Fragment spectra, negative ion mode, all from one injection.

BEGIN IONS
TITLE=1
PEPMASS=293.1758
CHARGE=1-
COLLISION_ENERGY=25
236.1050 100 C13H16O4-•
221.1542 72 C14H21O2- loss of C3H4O2
293.1768 38 precursor
220.1463 17 C14H20O2-•
193.1590 8 C13H21O- loss of C4H4O3
249.1849 5 C16H25O2- loss of CO2
END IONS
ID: Ion formula C17H25O4-; adduct and structure open. RT 13.0 min.

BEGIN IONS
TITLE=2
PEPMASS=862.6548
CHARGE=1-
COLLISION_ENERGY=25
802.6361 100
255.2327 97 C16H31O2-
339.3257 47 C22H43O2-
311.2956 32 C20H39O2-
283.2639 15 C18H35O2-
227.2013 10 C14H27O2-
564.4007 8
801.6766 7
367.3582 5 C24H47O2-
852.3141 5
229.0842 4 C7H18O6P-
END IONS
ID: phosphatidylcholine; PC 16:0_22:0; C46H92NO8P; [M+HCOO]-. RT 13.0 min.

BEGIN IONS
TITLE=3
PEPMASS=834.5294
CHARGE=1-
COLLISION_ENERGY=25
283.2648 100 C18H35O2-
303.2327 83 C20H31O2-
747.4964 78 C43H72O8P- loss of C3H5NO2
419.2570 73 C21H40O6P-
152.9951 44 C3H6O5P-
437.2675 37 C21H42O7P-
301.2340 21
327.2319 18 C22H31O2-
78.9577 15
774.6541 14
766.5375 12
463.2237 12
548.4058 9
301.1993 8
137.1148 7
168.0547 7
168.0398 7
159.0276 7
135.8713 6
104.9746 6 C2H2O3P-
END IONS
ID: Head-group and chain ions give phosphatidylserine: PS 18:0_22:6, C46H78NO10P, [M-H]-. Double-bond positions are not determined. RT 13.0 min.

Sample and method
Species: Mus musculus
Mass spectrometer: Thermo Q Exactive Plus Orbitrap
Method: negative mode, reversed phase C18
Time: 3 h NAC
Genotype: wild type
Material: liver
Treatment: 24 h fasting then N-acetylcysteine
Run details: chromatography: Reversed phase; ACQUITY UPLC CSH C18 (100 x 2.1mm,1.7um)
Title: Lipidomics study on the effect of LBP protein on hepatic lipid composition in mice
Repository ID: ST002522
